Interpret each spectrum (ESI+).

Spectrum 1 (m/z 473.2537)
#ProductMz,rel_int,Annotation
79.055,52,C6H7+
81.034,71,C5H5O+
91.055,70,C7H7+
95.050,47,C6H7O+
105.070,46,C8H9+
119.086,58,C9H11+
129.070,44,C10H9+
147.080,100,C10H11O+
159.081,56,C11H11O+
171.117,55,C13H15+
ID: Likely formula C27H36O7 ([M+H]+, ion C27H37O7+). Energy setting: 27.5.
Ranked candidates for C27H36O7 [M+H]+: COC(=O)CC1C2(C)C3=C(C)C(c4ccoc4)CC3OC2C2OCC3(C)C(O)CC(O)C1(C)C23 0.15 | 3-Deoxy-3Beta-Hydroxyangolensic Acid Methyl Ester, C=C1C2CCC3(C)C(c4ccoc4)OC(=O)CC13OC1CC(O)C(C)(C)C(CC(=O)OC)C12C 0.14 | COC(=O)CC1C2(C)C3=C(C)C(c4ccco4)CC3OC2C2OCC3(C)C(O)CC(O)C1(C)C23 (in silico) 0.08 | something else 0.63

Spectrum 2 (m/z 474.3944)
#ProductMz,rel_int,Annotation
81.071,70,C6H9+
93.070,63,C7H9+
95.086,73,C7H11+
107.086,99,C8H11+
109.102,100,C8H13+
119.086,54,C9H11+
121.101,65,C9H13+
127.112,73,C8H15O+
421.347,73,C30H45O+ loss of 2 H2O + NH3
439.358,71,C30H47O2+ loss of H2O + NH3
ID: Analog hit: 24-oxocholesterol (LMST01010133) | CC(C)C(=O)CCC(C)C1CCC2C3CC=C4CC(O)CCC4(C)C3CCC12C | [M+NH4]+ | delta +56.0262 | +C3H4O. So [M+NH4]+ of C30H48O3. The scaffold is a hypothesis. Energy setting: 27.5.

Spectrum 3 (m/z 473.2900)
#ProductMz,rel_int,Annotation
81.071,67,C6H9+
93.070,71,C7H9+
107.086,70,C8H11+
119.086,95,C9H11+
133.101,66,C10H13+
145.101,77,C11H13+
157.102,66,C12H13+
171.117,86,C13H15+
455.279,100,C28H39O5+ loss of H2O
473.293,96,precursor
ID: Composition C28H41O6+; not identified further. Energy setting: 27.5.

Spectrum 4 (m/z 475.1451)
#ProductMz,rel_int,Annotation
69.034,4,C4H5O+
73.029,18,C3H5O2+
85.029,7,C4H5O2+
123.044,5,C7H7O2+
127.039,4,
140.047,27,C7H8O3+•
155.070,46,C8H11O3+
181.050,53,C9H9O4+
209.081,13,C11H13O4+
227.091,100,C11H15O5+
ID: Composition C20H27O13+; not identified further. Class: Organooxygen compounds. Energy setting: 27.5.

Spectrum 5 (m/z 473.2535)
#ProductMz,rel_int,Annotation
81.071,74,C6H9+
93.071,66,C7H9+
95.086,74,C7H11+
157.101,58,C12H13+
171.117,100,C13H15+
183.117,52,C14H15+
185.133,56,C14H17+
251.180,56,C19H23+
325.216,63,C22H29O2+
353.211,84,C23H29O3+
ID: Composition C27H37O7+; not identified further. Energy setting: 27.5.

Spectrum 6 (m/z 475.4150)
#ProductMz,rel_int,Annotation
81.071,27,C6H9+
83.086,14,C6H11+
95.086,16,C7H11+
107.086,10,C8H11+
109.102,11,C8H13+
119.086,12,C9H11+
123.117,100,C9H15+
141.127,69,C9H17O+
439.394,21,C31H51O+ loss of 2 H2O
457.405,47,C31H53O2+ loss of H2O
ID: Level 3: related to the [M+H]+ ion of Panaxadiol, CC1(C)CCCC(C)(C2CCC3(C)C2C(O)CC2C4(C)CCC(O)C(C)(C)C4CCC23C)O1, with +CH2 (+14.0157 Da). Formula C31H54O3, [M+H]+. Reads as one more CH2 (methylated form or homolog). The link is tentative. Energy setting: 27.5.

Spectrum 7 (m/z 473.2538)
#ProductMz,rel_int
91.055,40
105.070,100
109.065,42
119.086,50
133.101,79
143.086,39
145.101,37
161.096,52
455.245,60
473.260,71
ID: Not annotated. Energy setting: 27.5.

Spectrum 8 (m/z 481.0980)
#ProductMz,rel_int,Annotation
69.034,5,C4H5O+
85.029,11,C4H5O2+
97.029,4,C5H5O2+
137.060,7,
153.018,10,C7H5O4+
165.019,4,C8H5O4+
217.050,3,C12H9O4+
245.045,5,C13H9O5+
273.039,5,C14H9O6+
319.045,100,C15H11O8+
ID: C21H20O13, seen as [M+H]+. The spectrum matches Myricetin-3-O-galactoside, O=c1c(OC2OC(CO)C(O)C(O)C2O)c(-c2cc(O)c(O)c(O)c2)oc2cc(O)cc(O)c12 (MSI level 2). Isomers are not excluded. Energy setting: 27.5.

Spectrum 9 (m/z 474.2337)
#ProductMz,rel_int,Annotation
91.055,11,C7H7+
105.070,17,C8H9+
119.086,22,C9H11+
131.086,30,C10H11+
143.086,19,C11H11+
145.101,16,C11H13+
147.117,19,C11H15+
158.109,17,C12H14+•
173.133,100,C13H17+
191.143,14,C13H19O+
ID: Likely formula C22H32O10 ([M+NH4]+, ion C22H36NO10+). Energy setting: 27.5.

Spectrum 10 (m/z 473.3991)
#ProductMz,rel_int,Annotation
81.071,27,C6H9+
83.086,15,C6H11+
95.086,17,C7H11+
107.086,13,C8H11+
109.102,14,C8H13+
123.117,100,C9H15+
141.127,52,C9H17O+
353.284,14,
437.378,28,C31H49O+ loss of 2 H2O
455.389,61,C31H51O2+ loss of H2O
ID: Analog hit: Panaxatriol | CC1(C)CCCC(C)(C2CCC3(C)C2C(O)CC2C4(C)CCC(O)C(C)(C)C4C(O)CC23C)O1 | [M+H-H2O]+ | delta +14.0157 | +CH2. That gives C31H53O3+. Treat the relationship as a lead only. Energy setting: 27.5.

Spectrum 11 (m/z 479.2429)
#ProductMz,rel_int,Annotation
147.081,56,C10H11O+
157.101,28,C12H13+
159.081,26,C11H11O+
161.096,52,C11H13O+
171.117,35,C13H15+
173.096,27,C12H13O+
213.127,50,C15H17O+
273.149,28,C17H21O3+
419.222,43,C27H31O4+ loss of C2H4O2
479.243,100,precursor
ID: Composition C29H35O6+; not identified further. Energy setting: 27.5.

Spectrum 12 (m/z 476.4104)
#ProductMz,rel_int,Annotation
81.071,62,C6H9+
93.071,48,C7H9+
95.086,100,C7H11+
107.086,65,C8H11+
109.102,82,C8H13+
121.102,68,C9H13+
123.117,50,C9H15+
133.101,46,C10H13+
369.315,75,
441.373,64,C30H49O2+ loss of H2O + NH3
ID: Likely formula C30H50O3 ([M+NH4]+, ion C30H54NO3+). Class: Prenol lipids. Energy setting: 27.5.

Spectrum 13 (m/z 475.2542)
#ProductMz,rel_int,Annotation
81.071,45,C6H9+
93.070,40,C7H9+
95.086,49,C7H11+
107.086,60,C8H11+
191.143,30,C13H19O+
199.086,52,
209.154,100,C13H21O2+
227.082,43,
227.164,36,C13H23O3+
371.207,55,C19H31O7+
ID: Composition C23H39O10+; not identified further. Energy setting: 27.5.

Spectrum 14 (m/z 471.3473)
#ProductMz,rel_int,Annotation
55.055,25,C4H7+
83.050,100,C5H7O+
95.086,26,C7H11+
107.086,25,C8H11+
119.086,26,C9H11+
123.081,21,C8H11O+
159.117,20,C12H15+
339.268,23,C24H35O+
435.325,18,
453.336,63,C30H45O3+ loss of H2O
ID: Likely formula C30H46O4 ([M+H]+, ion C30H47O4+). Class: Prenol lipids. Energy setting: 27.5.

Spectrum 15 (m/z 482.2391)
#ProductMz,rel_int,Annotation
105.070,6,C8H9+
107.050,6,C7H7O+
131.049,8,C9H7O+
161.060,6,C10H9O2+
163.076,14,C10H11O2+
167.071,100,C9H11O3+
193.086,18,C11H13O3+
355.154,14,C21H23O5+
387.180,12,C22H27O6+ loss of C2H9NO3
405.191,15,C22H29O7+ loss of C2H7NO2
ID: Likely formula C24H32O9 ([M+NH4]+, ion C24H36NO9+). Energy setting: 27.5.
Ranked candidates for C24H32O9 [M+NH4]+: COc1cc(CC(CO)C(COC(C)=O)Cc2cc(OC)c(O)c(OC)c2)cc(OC)c1O (in silico) 0.17 | something else 0.83

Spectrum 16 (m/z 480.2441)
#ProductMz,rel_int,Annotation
79.055,10,C6H7+
93.070,17,C7H9+
95.086,19,C7H11+
107.086,13,C8H11+
135.117,25,C10H15+
145.101,16,C11H13+
163.112,35,C11H15O+
227.128,45,C12H19O4+
283.154,100,C15H23O5+
318.069,15,
ID: Likely formula C21H34O11 ([M+NH4]+, ion C21H38NO11+). Energy setting: 27.5.

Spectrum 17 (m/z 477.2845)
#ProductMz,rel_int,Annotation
55.055,56,C4H7+
67.055,47,C5H7+
79.055,51,C6H7+
81.071,37,C6H9+
97.102,51,C7H13+
125.096,41,C8H13O+
367.227,61,C24H31O3+
385.237,100,C24H33O4+ loss of C3H8O3
459.274,87,C27H39O6+ loss of H2O
477.285,58,precursor
ID: Composition C27H41O7+; not identified further. Energy setting: 27.5.

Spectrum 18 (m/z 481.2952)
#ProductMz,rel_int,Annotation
79.055,26,C6H7+
81.071,90,C6H9+
109.065,44,C7H9O+
119.086,29,C9H11+
157.101,24,C12H13+
159.117,25,C12H15+
227.179,77,C17H23+
245.190,23,C17H25O+
287.201,50,C19H27O2+
481.295,100,precursor
ID: The ion is best explained as C30H41O5+. Energy setting: 27.5.

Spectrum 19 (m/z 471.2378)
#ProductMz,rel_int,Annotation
67.055,18,C5H7+
81.034,55,C5H5O+
95.050,33,C6H7O+
95.086,20,C7H11+
105.070,24,C8H9+
173.096,19,C12H13O+
411.216,30,
425.232,19,C26H33O5+ loss of CH2O2
439.212,100,C26H31O6+ loss of CH4O
453.227,29,
ID: Likely formula C27H34O7 ([M+H]+, ion C27H35O7+). Energy setting: 27.5.

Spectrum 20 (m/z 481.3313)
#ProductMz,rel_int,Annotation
79.055,21,C6H7+
81.071,100,C6H9+
83.050,19,C5H7O+
95.086,16,C7H11+
107.086,20,C8H11+
109.065,37,C7H9O+
119.086,19,C9H11+
273.221,18,C19H29O+
381.279,31,C26H37O2+
481.331,88,precursor
ID: Precursor ion composition C31H45O4+; no structure assigned. Energy setting: 27.5.

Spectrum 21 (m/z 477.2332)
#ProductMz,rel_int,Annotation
81.071,65,C6H9+
85.029,51,C4H5O2+
95.086,75,C7H11+
105.070,51,C8H9+
119.086,75,C9H11+
127.039,64,C6H7O3+
133.101,58,C10H13+
175.148,100,C13H19+
193.159,54,C13H21O+
211.169,66,C13H23O2+
ID: Likely formula C22H36O11 ([M+H]+, ion C22H37O11+). Energy setting: 27.5.

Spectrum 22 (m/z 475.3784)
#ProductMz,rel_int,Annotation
71.050,20,C4H7O+
107.086,31,C8H11+
109.102,23,C8H13+
119.086,19,C9H11+
125.096,36,C8H13O+
127.112,19,C8H15O+
143.107,100,C8H15O2+
421.347,24,C30H45O+ loss of 3 H2O
439.357,53,C30H47O2+ loss of 2 H2O
457.368,20,C30H49O3+ loss of H2O
ID: Level 3: related to the [M+H]+ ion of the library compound, CC(C)(O)C1CCC(C)(C2CCC3(C)C2C(O)CC2C4(C)CCC(O)C(C)(C)C4CCC23C)O1, with -H2 (-2.0157 Da). Likely C30H50O4, observed as [M+H]+. Likely change: two fewer hydrogens (one more ring or double bond). The link is tentative. Energy setting: 27.5.

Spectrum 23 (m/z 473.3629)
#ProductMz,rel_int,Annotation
95.086,100,C7H11+
107.086,66,C8H11+
109.101,55,C8H13+
119.086,67,C9H11+
121.101,76,C9H13+
125.096,60,C8H13O+
159.117,50,C12H15+
257.190,60,C18H25O+
365.284,83,
383.296,94,C26H39O2+ loss of C4H10O2
ID: Composition C30H49O4+; not identified further. Energy setting: 27.5.

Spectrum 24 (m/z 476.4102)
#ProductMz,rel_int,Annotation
81.071,69,C6H9+
95.086,100,C7H11+
107.086,69,C8H11+
109.102,68,C8H13+
119.086,61,C9H11+
121.102,80,C9H13+
133.101,48,C10H13+
135.117,53,C10H15+
191.180,50,C14H23+
369.316,87,
ID: Likely formula C30H50O3 ([M+NH4]+, ion C30H54NO3+). Energy setting: 27.5.

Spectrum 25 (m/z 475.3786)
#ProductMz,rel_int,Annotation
81.071,43,C6H9+
93.071,35,C7H9+
95.086,39,C7H11+
107.086,55,C8H11+
109.102,42,C8H13+
121.101,34,C9H13+
125.096,43,C8H13O+
143.107,100,C8H15O2+
439.358,79,C30H47O2+ loss of 2 H2O
457.370,53,C30H49O3+ loss of H2O
ID: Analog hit: Panaxatriol | CC1(C)CCCC(C)(C2CCC3(C)C2C(O)CC2C4(C)CCC(O)C(C)(C)C4C(O)CC23C)O1 | [M+H-H2O]+ | delta +15.9949 | +O. Ion formula C30H51O4+. Most simply an extra oxygen (hydroxylated or oxidized form), position undetermined. The link is tentative. Energy setting: 27.5.

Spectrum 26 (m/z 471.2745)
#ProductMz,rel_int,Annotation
95.086,26,C7H11+
105.070,26,C8H9+
107.086,28,C8H11+
119.086,36,C9H11+
145.101,27,C11H13+
231.139,32,C15H19O2+
375.232,27,
393.243,42,C26H33O3+ loss of C2H6O3
435.253,29,C28H35O4+ loss of 2 H2O
471.274,100,precursor
ID: Composition C28H39O6+; not identified further. Energy setting: 27.5.

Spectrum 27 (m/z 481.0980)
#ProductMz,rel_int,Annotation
69.034,3,C4H5O+
85.029,11,C4H5O2+
97.029,4,C5H5O2+
137.060,3,
153.018,10,C7H5O4+
165.018,4,C8H5O4+
217.050,4,C12H9O4+
245.045,5,C13H9O5+
273.039,4,C14H9O6+
319.045,100,C15H11O8+
ID: C21H20O13, seen as [M+H]+. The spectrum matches Myricetin-3-O-galactoside, O=c1c(OC2OC(CO)C(O)C(O)C2O)c(-c2cc(O)c(O)c(O)c2)oc2cc(O)cc(O)c12 (MSI level 2). Regioisomers cannot be ruled out by MS2. Energy setting: 27.5.

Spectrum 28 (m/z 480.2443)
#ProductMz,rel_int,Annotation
69.034,35,C4H5O+
85.029,83,C4H5O2+
87.008,37,C3H3O3+
95.086,38,C7H11+
105.019,41,C3H5O4+
109.029,34,C6H5O2+
127.039,54,C6H7O3+
161.133,51,C12H17+
179.143,100,C12H19O+
197.154,69,C12H21O2+
ID: Likely formula C21H34O11 ([M+NH4]+, ion C21H38NO11+). Energy setting: 27.5.

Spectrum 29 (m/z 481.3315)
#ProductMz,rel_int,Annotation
91.055,20,C7H7+
93.070,100,C7H9+
95.086,12,C7H11+
119.086,10,C9H11+
121.065,12,C8H9O+
153.091,21,C9H13O2+
157.102,11,C12H13+
421.311,11,C29H41O2+ loss of C2H4O2
463.321,38,C31H43O3+ loss of H2O
481.333,50,precursor
ID: The ion is best explained as C31H45O4+. Energy setting: 27.5.

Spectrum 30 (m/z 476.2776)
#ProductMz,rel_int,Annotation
55.055,8,C4H7+
67.055,26,C5H7+
69.071,7,C5H9+
79.055,13,C6H7+
81.071,21,C6H9+
91.055,7,C7H7+
93.071,15,C7H9+
95.086,16,C7H11+
304.264,9,C20H34NO+
335.258,100,C21H35O3+
ID: Lipid: LPE 18:3 (C23H42NO7P, [M+H]+). Double-bond position and branching are not determined. Energy setting: 27.5.

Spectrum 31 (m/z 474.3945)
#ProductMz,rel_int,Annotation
81.071,45,C6H9+
95.086,84,C7H11+
107.086,50,C8H11+
109.102,78,C8H13+
121.102,56,C9H13+
159.117,49,C12H15+
187.148,49,C14H19+
193.159,51,C13H21O+
367.300,73,
385.310,100,C26H41O2+ loss of C4H11NO
ID: Likely formula C30H48O3 ([M+NH4]+, ion C30H52NO3+). Energy setting: 27.5.

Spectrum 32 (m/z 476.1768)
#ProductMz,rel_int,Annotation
69.034,6,C4H5O+
81.034,6,C5H5O+
85.029,17,C4H5O2+
105.070,42,C8H9+
109.029,7,C6H5O2+
115.055,8,C9H7+
127.039,10,C6H7O3+
133.065,45,C9H9O+
161.060,100,C10H9O2+
193.086,100,C11H13O3+
ID: Likely formula C20H26O12 ([M+NH4]+, ion C20H30NO12+). Energy setting: 27.5.
Ranked candidates for C20H26O12 [M+NH4]+: COc1cc(C=CCO)cc(OC)c1OC1OC(COC(=O)CC(=O)O)C(O)C(O)C1O (in silico) 0.20 | something else 0.80

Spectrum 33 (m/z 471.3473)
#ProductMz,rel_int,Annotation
81.071,52,C6H9+
93.070,55,C7H9+
95.086,70,C7H11+
109.102,53,C8H13+
119.086,77,C9H11+
121.102,60,C9H13+
133.101,63,C10H13+
381.279,100,C26H37O2+ loss of C4H10O2
453.337,73,C30H45O3+ loss of H2O
471.347,59,precursor
ID: Composition C30H47O4+; not identified further. Energy setting: 27.5.

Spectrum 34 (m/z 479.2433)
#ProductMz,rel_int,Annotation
147.080,61,C10H11O+
157.101,29,C12H13+
159.081,27,C11H11O+
161.096,57,C11H13O+
171.117,37,C13H15+
173.096,28,C12H13O+
213.127,53,C15H17O+
273.149,30,C17H21O3+
419.222,45,C27H31O4+ loss of C2H4O2
479.243,100,precursor
ID: Composition C29H35O6+; not identified further. Energy setting: 27.5.

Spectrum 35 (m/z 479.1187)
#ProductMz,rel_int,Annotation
69.034,3,C4H5O+
81.034,3,C5H5O+
85.029,9,C4H5O2+
97.029,3,C5H5O2+
153.018,8,C7H5O4+
229.049,3,C13H9O4+
274.047,4,
285.040,3,C15H9O6+
302.042,13,C15H10O7+•
317.066,100,C16H13O7+
ID: Putatively Isorhamnetin-3-O-glucoside (C22H22O12, [M+H]+): O=c1c(OC2OC(CO)C(O)C(O)C2O)c(-c2ccc(O)c(OC)c2)oc2cc(O)cc(O)c12 A positional isomer or stereoisomer could give the same spectrum. Energy setting: 27.5.

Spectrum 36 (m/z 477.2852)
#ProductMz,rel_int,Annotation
55.055,52,C4H7+
67.055,41,C5H7+
79.055,50,C6H7+
81.071,41,C6H9+
97.102,49,C7H13+
125.096,38,C8H13O+
367.227,55,C24H31O3+
385.238,100,C24H33O4+ loss of C3H8O3
459.274,83,C27H39O6+ loss of H2O
477.285,68,precursor
ID: Composition C27H41O7+; not identified further. Energy setting: 27.5.

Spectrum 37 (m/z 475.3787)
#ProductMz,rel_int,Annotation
67.055,29,C5H7+
81.071,57,C6H9+
95.086,48,C7H11+
105.070,29,C8H9+
107.086,93,C8H11+
109.102,41,C8H13+
121.101,32,C9H13+
125.096,100,C8H13O+
421.348,39,C30H45O+ loss of 3 H2O
439.357,71,C30H47O2+ loss of 2 H2O
ID: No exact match. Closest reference: Panaxatriol, CC1(C)CCCC(C)(C2CCC3(C)C2C(O)CC2C4(C)CCC(O)C(C)(C)C4C(O)CC23C)O1 ([M+H-H2O]+ 459.3833), shifted by +15.9949 (+O). Ion formula C30H51O4+. Most simply an extra oxygen (hydroxylated or oxidized form), position undetermined. Treat the relationship as a lead only. Energy setting: 27.5.

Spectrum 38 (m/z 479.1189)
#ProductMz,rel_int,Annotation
61.029,2,C2H5O2+
69.034,2,C4H5O+
85.029,8,C4H5O2+
97.029,3,C5H5O2+
153.018,7,C7H5O4+
229.050,3,C13H9O4+
274.047,4,
285.040,3,C15H9O6+
302.042,13,C15H10O7+•
317.066,100,C16H13O7+
ID: Putatively Isorhamnetin-3-O-glucoside (C22H22O12, [M+H]+): COc1cc(-c2oc3cc(O)cc(O)c3c(=O)c2OC2OC(CO)C(O)C(O)C2O)ccc1O A positional isomer or stereoisomer could give the same spectrum. Energy setting: 27.5.

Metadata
Study organism: Melia azedarach
MS platform: Q Exactive
Dataset: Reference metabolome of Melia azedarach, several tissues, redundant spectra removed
